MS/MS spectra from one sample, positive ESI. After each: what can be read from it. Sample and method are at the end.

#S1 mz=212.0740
{"data": [[50.0155,36,"C4H2+•"],[51.0234,50,"C4H3+"],[53.0389,32,"C4H5+"],[56.9651,14],[70.0653,29,"C4H8N+"],[95.0491,100,"C6H7O+"],[105.0450,24],[141.0004,68,"C6H5O2S+"],[170.0270,13,"C7H8NO2S+"],[212.0735,34,"precursor"]]}
ID: Best ion formula, uncertain: C10H14NO2S+. RT 445 s.
Ranked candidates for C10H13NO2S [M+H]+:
  1-(benzenesulfonyl)pyrrolidine, O=S(=O)(c1ccccc1)N1CCCC1 44%
  none of these 56%

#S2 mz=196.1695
{"data": [[55.0182,2,"C3H3O+"],[55.0546,12,"C4H7+"],[67.0543,8,"C5H7+"],[69.0698,6,"C5H9+"],[70.0652,2,"C4H8N+"],[79.0543,3,"C6H7+"],[81.0699,9,"C6H9+"],[84.0444,6,"C4H6NO+"],[95.0855,7,"C7H11+"],[196.1695,100,"precursor"]]}
ID: Ion C12H22NO+, likely [M+H]+ of C12H21NO; structure open. RT 445 s.
Ranked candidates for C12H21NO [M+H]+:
  5-[(E)-oct-1-enyl]pyrrolidin-2-one, CCCCCCC=CC1CCC(=O)N1 17%
  none of these 83%

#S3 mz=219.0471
{"data": [[50.0155,39,"C4H2+•"],[51.0233,58,"C4H3+"],[53.0390,38,"C4H5+"],[56.9651,19],[77.0385,6,"C6H5+ phenyl"],[95.0492,100,"C6H7O+"],[96.0523,7],[105.0447,27],[141.0003,45,"C6H5O2S+"],[219.0477,59,"precursor"]]}
ID: Best structure, with high confidence: Diphenylsulfone, O=S(=O)(c1ccccc1)c1ccccc1 (C12H10O2S, [M+H]+). Class: Benzene and substituted derivatives. RT 452 s.
Ranked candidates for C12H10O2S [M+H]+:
  Diphenylsulfone, O=S(=O)(c1ccccc1)c1ccccc1 93%
  none of these 7%

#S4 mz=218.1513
{"data": [[50.0155,34,"C4H2+•"],[51.0233,55,"C4H3+"],[53.0389,43,"C4H5+"],[95.0491,100,"C6H7O+"],[96.0524,39],[105.0446,19],[141.0004,27],[143.9995,26],[161.0262,17],[218.1513,78,"precursor"]]}
ID: The ion is C12H21NNaO+. This ion alone may not settle the call. RT 458 s.

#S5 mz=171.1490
{"data": [[55.0545,70,"C4H7+"],[55.9347,16],[69.0700,16,"C5H9+"],[72.0444,100,"C3H6NO+"],[83.0854,17,"C6H11+"],[89.0709,60,"C3H9N2O+"],[95.0491,13],[97.0076,13],[148.9772,17],[171.1486,78,"precursor"]]}
ID: Ion C9H19N2O+, likely [M+H]+ of C9H18N2O; structure open. RT 463 s.
Ranked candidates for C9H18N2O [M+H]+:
  3-Cyclohexyl-1,1-dimethylurea, CN(C)C(=O)NC1CCCCC1 31%
  N,N,4,4,6-pentamethyl-5,6-dihydro-1,3-oxazin-2-amine, CC1CC(C)(C)N=C(N(C)C)O1 3%
  none of these 66%

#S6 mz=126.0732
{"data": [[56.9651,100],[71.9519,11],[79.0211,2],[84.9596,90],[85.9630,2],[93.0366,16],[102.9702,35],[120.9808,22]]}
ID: No annotation. RT 465 s.

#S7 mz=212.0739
{"data": [[50.0154,30,"C4H2+•"],[51.0233,42,"C4H3+"],[53.0389,38,"C4H5+"],[56.9650,12],[70.0652,27,"C4H8N+"],[95.0491,100,"C6H7O+"],[105.0448,18],[141.0003,67,"C6H5O2S+"],[170.0272,13,"C7H8NO2S+"],[212.0739,33,"precursor"]]}
ID: Best ion formula, uncertain: C10H14NO2S+. RT 468 s.
Ranked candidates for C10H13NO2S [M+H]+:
  1-(benzenesulfonyl)pyrrolidine, O=S(=O)(c1ccccc1)N1CCCC1 44%
  none of these 56%

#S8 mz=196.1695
{"data": [[53.0025,3,"C3HO+"],[55.0546,13,"C4H7+"],[67.0543,11,"C5H7+"],[69.0699,6,"C5H9+"],[79.0543,4,"C6H7+"],[81.0698,8,"C6H9+"],[84.0443,4,"C4H6NO+"],[93.0697,3,"C7H9+"],[95.0854,8,"C7H11+"],[196.1695,100,"precursor"]]}
ID: Ion C12H22NO+, likely [M+H]+ of C12H21NO; structure open. RT 468 s.
Ranked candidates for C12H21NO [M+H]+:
  5-[(E)-oct-1-enyl]pyrrolidin-2-one, CCCCCCC=CC1CCC(=O)N1 16%
  none of these 84%

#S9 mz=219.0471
{"data": [[50.0155,34,"C4H2+•"],[51.0233,54,"C4H3+"],[53.0389,36,"C4H5+"],[56.9651,22],[95.0490,100,"C6H7O+"],[96.0529,7],[105.0447,21],[141.0003,46,"C6H5O2S+"],[172.9526,8],[219.0474,59,"precursor"]]}
ID: Best structure, with high confidence: Diphenylsulfone, O=S(=O)(c1ccccc1)c1ccccc1 (C12H10O2S, [M+H]+). Class: Benzene and substituted derivatives. RT 476 s.
Ranked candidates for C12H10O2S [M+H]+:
  Diphenylsulfone, O=S(=O)(c1ccccc1)c1ccccc1 93%
  none of these 7%

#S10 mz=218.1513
{"data": [[50.0155,43,"C4H2+•"],[51.0233,58,"C4H3+"],[53.0390,42,"C4H5+"],[95.0491,100,"C6H7O+"],[96.0524,38],[105.0451,23],[141.0002,31],[143.9994,29],[161.0261,20],[218.1515,95,"precursor"]]}
ID: The ion is C12H21NNaO+. This ion alone may not settle the call. RT 481 s.

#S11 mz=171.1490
{"data": [[55.0546,61,"C4H7+"],[55.9347,21],[69.0699,15,"C5H9+"],[71.9293,15],[72.0444,100,"C3H6NO+"],[83.0854,17,"C6H11+"],[89.0709,59,"C3H9N2O+"],[97.0075,19],[148.9769,19],[171.1486,76,"precursor"]]}
ID: Ion C9H19N2O+, likely [M+H]+ of C9H18N2O; structure open. RT 486 s.
Ranked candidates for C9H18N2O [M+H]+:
  3-Cyclohexyl-1,1-dimethylurea, CN(C)C(=O)NC1CCCCC1 31%
  N,N,4,4,6-pentamethyl-5,6-dihydro-1,3-oxazin-2-amine, CC1CC(C)(C)N=C(N(C)C)O1 3%
  none of these 66%

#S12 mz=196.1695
{"data": [[53.0025,3,"C3HO+"],[55.0545,13,"C4H7+"],[67.0544,11,"C5H7+"],[69.0700,6,"C5H9+"],[70.0651,3,"C4H8N+"],[79.0542,3,"C6H7+"],[81.0698,10,"C6H9+"],[84.0443,6,"C4H6NO+"],[95.0854,7,"C7H11+"],[196.1696,100,"precursor"]]}
ID: Ion C12H22NO+, likely [M+H]+ of C12H21NO; structure open. RT 492 s.
Ranked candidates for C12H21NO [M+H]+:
  5-[(E)-oct-1-enyl]pyrrolidin-2-one, CCCCCCC=CC1CCC(=O)N1 16%
  none of these 84%

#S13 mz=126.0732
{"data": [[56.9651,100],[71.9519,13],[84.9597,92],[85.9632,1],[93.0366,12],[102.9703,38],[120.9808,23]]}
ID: No confident match or formula. RT 492 s.

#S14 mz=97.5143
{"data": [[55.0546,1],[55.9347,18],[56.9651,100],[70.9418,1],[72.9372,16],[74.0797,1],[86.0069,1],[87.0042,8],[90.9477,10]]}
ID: No confident match or formula. RT 495 s.

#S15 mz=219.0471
{"data": [[50.0155,42,"C4H2+•"],[51.0234,52,"C4H3+"],[53.0389,38,"C4H5+"],[56.9651,24],[95.0491,100,"C6H7O+"],[96.0526,9],[105.0448,19],[141.0003,50,"C6H5O2S+"],[172.9521,6],[219.0471,51,"precursor"]]}
ID: Best structure, with high confidence: Diphenylsulfone, O=S(=O)(c1ccccc1)c1ccccc1 (C12H10O2S, [M+H]+). Class: Benzene and substituted derivatives. RT 499 s.
Ranked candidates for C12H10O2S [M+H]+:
  Diphenylsulfone, O=S(=O)(c1ccccc1)c1ccccc1 93%
  none of these 7%

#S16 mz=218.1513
{"data": [[50.0155,40,"C4H2+•"],[51.0233,58,"C4H3+"],[53.0389,40,"C4H5+"],[95.0491,100,"C6H7O+"],[96.0524,37],[105.0449,19],[141.0001,29],[143.9996,21],[161.0256,23],[218.1515,79,"precursor"]]}
ID: The ion is C12H21NNaO+. This ion alone may not settle the call. RT 504 s.

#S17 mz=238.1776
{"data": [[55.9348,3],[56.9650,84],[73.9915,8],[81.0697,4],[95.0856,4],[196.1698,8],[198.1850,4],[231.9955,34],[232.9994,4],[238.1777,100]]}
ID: No confident match or formula. RT 507 s.

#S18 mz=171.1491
{"data": [[55.0546,67,"C4H7+"],[55.9347,24],[69.0699,20,"C5H9+"],[71.9294,15],[72.0445,100,"C3H6NO+"],[89.0709,60,"C3H9N2O+"],[95.0492,17],[97.0075,18],[148.9771,19],[171.1489,73,"precursor"]]}
ID: Ion C9H19N2O+, likely [M+H]+ of C9H18N2O; structure open. RT 509 s.
Ranked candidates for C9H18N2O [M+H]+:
  3-Cyclohexyl-1,1-dimethylurea, CN(C)C(=O)NC1CCCCC1 31%
  N,N,4,4,6-pentamethyl-5,6-dihydro-1,3-oxazin-2-amine, CC1CC(C)(C)N=C(N(C)C)O1 3%
  none of these 66%

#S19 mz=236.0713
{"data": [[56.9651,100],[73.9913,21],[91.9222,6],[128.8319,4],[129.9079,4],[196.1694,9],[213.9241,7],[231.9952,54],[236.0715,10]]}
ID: Unknown. RT 511 s.

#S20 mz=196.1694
{"data": [[55.0546,13,"C4H7+"],[67.0543,12,"C5H7+"],[69.0699,6,"C5H9+"],[70.0653,3,"C4H8N+"],[79.0542,4,"C6H7+"],[81.0698,10,"C6H9+"],[84.0444,6,"C4H6NO+"],[84.0805,2,"C5H10N+"],[95.0856,8,"C7H11+"],[196.1696,100,"precursor"]]}
ID: Ion C12H22NO+, likely [M+H]+ of C12H21NO; structure open. RT 515 s.
Ranked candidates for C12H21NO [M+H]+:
  5-[(E)-oct-1-enyl]pyrrolidin-2-one, CCCCCCC=CC1CCC(=O)N1 17%
  none of these 83%

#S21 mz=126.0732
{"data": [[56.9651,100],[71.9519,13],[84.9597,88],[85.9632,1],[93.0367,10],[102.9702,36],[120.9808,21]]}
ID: Unassigned. RT 515 s.

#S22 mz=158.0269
{"data": [[50.0155,34,"C4H2+•"],[51.0233,28,"C4H3+"],[53.0389,35,"C4H5+"],[77.0385,14,"C6H5+"],[95.0491,100,"C6H7O+"],[96.0525,6],[97.0076,15],[105.0447,20],[125.0024,12],[141.0004,35]]}
ID: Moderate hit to Benzenesulfonamide, c1ccccc1S(N)(=O)=O; C6H7NO2S as [M+H]+. The formula is firmer than the structure. RT 521 s.

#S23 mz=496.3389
{"data": [[56.0498,7,"C3H6N+"],[58.0653,2],[60.0810,21,"C3H10N+"],[71.0729,31],[86.0964,35,"C5H12N+"],[98.9841,23,"H4O4P+"],[104.1070,100,"C5H14NO+"],[124.9997,11,"C2H6O4P+"],[184.0734,93,"C5H15NO4P+"],[496.3401,63,"precursor"]]}
ID: Level 3: LPC 16:0 | C24H50NO7P | [M+H]+. RT 525 s.

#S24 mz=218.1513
{"data": [[50.0155,30,"C4H2+•"],[51.0233,53,"C4H3+"],[53.0390,37,"C4H5+"],[95.0491,100,"C6H7O+"],[96.0523,32],[105.0448,20],[141.0007,29],[143.9998,23],[161.0257,21],[218.1514,74,"precursor"]]}
ID: The ion is C12H21NNaO+. This ion alone may not settle the call. RT 527 s.

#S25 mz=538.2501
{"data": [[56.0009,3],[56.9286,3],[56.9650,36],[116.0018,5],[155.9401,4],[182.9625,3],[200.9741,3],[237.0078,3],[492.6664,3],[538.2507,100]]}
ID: Unknown. RT 530 s.

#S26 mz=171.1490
{"data": [[55.0546,67,"C4H7+"],[55.9347,21],[69.0700,14,"C5H9+"],[71.9293,12],[72.0444,100,"C3H6NO+"],[83.0854,18,"C6H11+"],[89.0709,68,"C3H9N2O+"],[95.0491,11],[148.9775,15],[171.1485,80,"precursor"]]}
ID: Ion C9H19N2O+, likely [M+H]+ of C9H18N2O; structure open. RT 533 s.
Ranked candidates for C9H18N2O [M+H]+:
  3-Cyclohexyl-1,1-dimethylurea, CN(C)C(=O)NC1CCCCC1 31%
  N,N,4,4,6-pentamethyl-5,6-dihydro-1,3-oxazin-2-amine, CC1CC(C)(C)N=C(N(C)C)O1 3%
  none of these 66%

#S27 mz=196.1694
{"data": [[55.0545,13,"C4H7+"],[67.0543,10,"C5H7+"],[69.0700,4,"C5H9+"],[79.0541,3,"C6H7+"],[81.0698,9,"C6H9+"],[83.0855,2,"C6H11+"],[84.0443,6,"C4H6NO+"],[93.0699,3,"C7H9+"],[95.0855,8,"C7H11+"],[196.1695,100,"precursor"]]}
ID: The ion is C12H22NO+. RT 538 s.

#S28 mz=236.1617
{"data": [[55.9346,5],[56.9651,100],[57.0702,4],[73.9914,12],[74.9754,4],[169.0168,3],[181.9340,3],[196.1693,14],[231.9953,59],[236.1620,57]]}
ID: No annotation. RT 543 s.

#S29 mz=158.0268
{"data": [[50.0155,32,"C4H2+•"],[51.0233,29,"C4H3+"],[53.0389,38,"C4H5+"],[77.0385,14,"C6H5+"],[95.0491,100,"C6H7O+"],[96.0525,8],[97.0075,10],[105.0447,18],[125.0025,10],[141.0003,32]]}
ID: Level 3: C6H7NO2S | [M+H]+ | Benzenesulfonamide or isomer | S(N)(=O)(=O)c1ccccc1. RT 544 s.

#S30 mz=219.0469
{"data": [[50.0155,30,"C4H2+•"],[51.0233,51,"C4H3+"],[53.0389,29,"C4H5+"],[56.9651,22],[91.9252,20],[95.0491,100,"C6H7O+"],[96.0523,6],[105.0447,18],[141.0005,45,"C6H5O2S+"],[219.0472,51,"precursor"]]}
ID: Best structure, with high confidence: Diphenylsulfone, O=S(=O)(c1ccccc1)c1ccccc1 (C12H10O2S, [M+H]+). RT 545 s.
Ranked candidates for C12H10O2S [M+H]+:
  Diphenylsulfone, O=S(=O)(c1ccccc1)c1ccccc1 91%
  none of these 9%

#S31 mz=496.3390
{"data": [[56.0496,8,"C3H6N+"],[58.0654,5,"C3H8N+"],[60.0810,22,"C3H10N+"],[71.0730,31],[86.0964,39,"C5H12N+"],[98.9842,26,"H4O4P+"],[104.1070,100,"C5H14NO+"],[125.0000,12,"C2H6O4P+"],[184.0733,98,"C5H15NO4P+"],[496.3391,68,"precursor"]]}
ID: Lipid: LPC 16:0 (C24H50NO7P, [M+H]+). Branching and the place of the chain on the backbone are not determined. RT 548 s.

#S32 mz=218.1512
{"data": [[50.0155,41,"C4H2+•"],[51.0233,71,"C4H3+"],[53.0390,43,"C4H5+"],[56.9651,22],[95.0492,100,"C6H7O+"],[96.0524,44],[141.0007,30],[143.9995,37],[161.0260,22],[218.1515,84,"precursor"]]}
ID: The ion is C12H21NNaO+. This ion alone may not settle the call. RT 550 s.

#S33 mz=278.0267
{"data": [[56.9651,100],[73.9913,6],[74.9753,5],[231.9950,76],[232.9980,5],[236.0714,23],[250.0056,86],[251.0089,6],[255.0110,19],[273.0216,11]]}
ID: No annotation. RT 553 s.

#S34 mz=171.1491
{"data": [[55.0546,61,"C4H7+"],[55.9347,21],[69.0700,14,"C5H9+"],[72.0444,100,"C3H6NO+"],[83.0856,13,"C6H11+"],[89.0709,58,"C3H9N2O+"],[95.0492,13],[97.0075,15],[148.9772,14],[171.1488,73,"precursor"]]}
ID: Ion C9H19N2O+, likely [M+H]+ of C9H18N2O; structure open. RT 556 s.
Ranked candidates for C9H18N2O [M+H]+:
  3-Cyclohexyl-1,1-dimethylurea, CN(C)C(=O)NC1CCCCC1 31%
  N,N,4,4,6-pentamethyl-5,6-dihydro-1,3-oxazin-2-amine, CC1CC(C)(C)N=C(N(C)C)O1 3%
  none of these 66%

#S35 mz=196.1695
{"data": [[55.0182,3,"C3H3O+"],[55.0545,13,"C4H7+"],[67.0543,10,"C5H7+"],[69.0699,4,"C5H9+"],[79.0542,3,"C6H7+"],[81.0698,11,"C6H9+"],[84.0442,6,"C4H6NO+"],[93.0698,3,"C7H9+"],[95.0856,9,"C7H11+"],[196.1696,100,"precursor"]]}
ID: Ion C12H22NO+, likely [M+H]+ of C12H21NO; structure open. RT 561 s.
Ranked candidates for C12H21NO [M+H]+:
  5-[(E)-oct-1-enyl]pyrrolidin-2-one, CCCCCCC=CC1CCC(=O)N1 17%
  none of these 83%

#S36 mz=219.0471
{"data": [[50.0156,29,"C4H2+•"],[51.0233,51,"C4H3+"],[53.0390,42,"C4H5+"],[56.9651,24],[91.9247,10],[95.0491,100,"C6H7O+"],[96.0528,8],[105.0447,16],[141.0005,47,"C6H5O2S+"],[219.0469,46,"precursor"]]}
ID: Best structure, with high confidence: Diphenylsulfone, O=S(=O)(c1ccccc1)c1ccccc1 (C12H10O2S, [M+H]+). RT 568 s.
Ranked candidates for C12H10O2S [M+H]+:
  Diphenylsulfone, O=S(=O)(c1ccccc1)c1ccccc1 93%
  none of these 7%

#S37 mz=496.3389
{"data": [[56.0498,8,"C3H6N+"],[58.0653,6,"C3H8N+"],[60.0811,26,"C3H10N+"],[71.0730,26],[86.0964,34,"C5H12N+"],[98.9842,29,"H4O4P+"],[104.1070,95,"C5H14NO+"],[124.9998,12,"C2H6O4P+"],[184.0734,100,"C5H15NO4P+"],[496.3396,62,"precursor"]]}
ID: LPC 16:0, C24H50NO7P, [M+H]+; lysophosphatidylcholine by its class-specific fragments. The spectrum gives chain length, not branching or attachment site. RT 571 s.

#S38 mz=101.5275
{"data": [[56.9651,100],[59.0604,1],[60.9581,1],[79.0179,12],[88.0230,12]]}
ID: Not annotated. RT 572 s.

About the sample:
Organism or sample type: Homo sapiens
Instrument: Q Exactive
Clinical group: first episode psychosis
Material: plasma
Project: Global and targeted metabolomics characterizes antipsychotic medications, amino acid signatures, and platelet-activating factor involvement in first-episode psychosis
